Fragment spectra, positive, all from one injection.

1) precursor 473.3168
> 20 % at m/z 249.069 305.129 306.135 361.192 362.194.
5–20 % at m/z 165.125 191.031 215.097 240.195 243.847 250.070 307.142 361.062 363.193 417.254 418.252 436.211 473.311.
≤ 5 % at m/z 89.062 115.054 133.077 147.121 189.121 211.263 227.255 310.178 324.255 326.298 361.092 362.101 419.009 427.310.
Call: Likely formula C29H45O3P ([M+H]+, ion C29H46O3P+). Likely class: Benzene and substituted derivatives. RT 9.7 min.
Ranked candidates for C29H45O3P [M+H]+: 25% CC(C)(C)c1ccc(OP(C)(=O)Oc2ccc(C(C)(C)C)cc2C(C)(C)C)c(C(C)(C)C)c1 | 14% bis(2,4-ditert-butylphenyl) methyl phosphite, COP(Oc1ccc(C(C)(C)C)cc1C(C)(C)C)Oc1ccc(C(C)(C)C)cc1C(C)(C)C | 11% Cc1cc(C(C)(C)C)c(OP(O)Oc2ccc(C(C)(C)C)cc2C(C)(C)C)c(C(C)(C)C)c1 | 50% other
Peak formulas, by exact mass: 115.054 C9H7+ | 305.129 C17H22O3P+ | 361.192 C21H30O3P+ | 417.254 C25H38O3P+ (loss of C4H8)

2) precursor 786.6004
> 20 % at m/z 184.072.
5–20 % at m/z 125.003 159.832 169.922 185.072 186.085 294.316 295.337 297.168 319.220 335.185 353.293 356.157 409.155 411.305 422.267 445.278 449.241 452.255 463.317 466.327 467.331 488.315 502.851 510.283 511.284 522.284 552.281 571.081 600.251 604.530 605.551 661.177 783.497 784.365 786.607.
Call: phosphatidylcholine; PC 36:2; C44H84NO8P; [M+H]+. RT 7.6 min.
Peak formulas, by exact mass: 294.316 C20H40N+ | 295.337 C21H43+ | 297.168 C16H25O5+ | 335.185 C19H27O5+ | 411.305 C31H39+ | 463.317 C24H48O6P+ | 466.327 C23H49NO6P+ | 467.331 C27H48O4P+ | 488.315 C25H47NO6P+ | 604.530 C38H70NO4+ | 605.551 C39H73O4+ | 786.607 precursor

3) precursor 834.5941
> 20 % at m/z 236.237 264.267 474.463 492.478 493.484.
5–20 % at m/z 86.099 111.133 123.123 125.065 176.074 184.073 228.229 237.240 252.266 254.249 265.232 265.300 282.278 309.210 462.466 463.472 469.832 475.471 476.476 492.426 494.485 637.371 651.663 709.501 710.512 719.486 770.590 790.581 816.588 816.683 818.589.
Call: Likely formula C44H83NO13 ([M+H]+, ion C44H84NO13+). Likely class: Sphingolipids. RT 9.5 min.
Peak formulas, by exact mass: 236.237 C16H30N+ | 254.249 C16H32NO+ | 264.267 C18H34N+ | 282.278 C18H36NO+ | 462.466 C31H60NO+ | 492.426 C27H58NO6+ | 492.478 C32H62NO2+ | 816.588 C44H82NO12+ (loss of H2O)

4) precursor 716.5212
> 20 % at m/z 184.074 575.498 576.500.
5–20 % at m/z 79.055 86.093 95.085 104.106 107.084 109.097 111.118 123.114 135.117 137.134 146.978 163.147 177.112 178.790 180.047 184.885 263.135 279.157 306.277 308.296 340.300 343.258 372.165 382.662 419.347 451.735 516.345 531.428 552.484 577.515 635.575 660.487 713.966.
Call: Composition C39H75NO8P+; not identified further. Likely class: Glycerophospholipids. RT 9.8 min.
Peak formulas, by exact mass: 79.055 C6H7+ | 95.085 C7H11+ | 104.106 C5H14NO+ | 135.117 C10H15+ | 308.296 C20H38NO+ | 340.300 C24H38N+ | 516.345 C27H51NO6P+ | 576.500 C36H66NO4+ | 577.515 C37H69O4+

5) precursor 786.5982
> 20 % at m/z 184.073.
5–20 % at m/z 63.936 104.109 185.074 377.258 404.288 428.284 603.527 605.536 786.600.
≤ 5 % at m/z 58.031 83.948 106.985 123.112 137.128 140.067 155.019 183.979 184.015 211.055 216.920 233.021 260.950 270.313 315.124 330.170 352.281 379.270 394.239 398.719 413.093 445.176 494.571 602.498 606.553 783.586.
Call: Lipid: PC 36:2 (C44H84NO8P, [M+H]+). RT 8.1 min.
Peak formulas, by exact mass: 184.015 C7H7NO3P+ | 233.021 C8H10O6P+ | 330.170 C19H24NO4+ | 786.600 precursor

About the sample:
Organism or sample type: Homo sapiens
Instrument: maXis
Preparation in this study: Sputum thawed, extracted with ethyl acetate/methanol or ethanol, diluted in methanol with ampicillin standard; UPLC Kinetex C18 column, 0.1% formic acid water/acetonitrile gradient, Bruker maXis impact qTOF.
Material: sputum
Method: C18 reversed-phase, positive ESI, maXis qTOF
Title: Cross Sectional CF Sputum Samples
Keywords: cystic fibrosis, sputum
Repository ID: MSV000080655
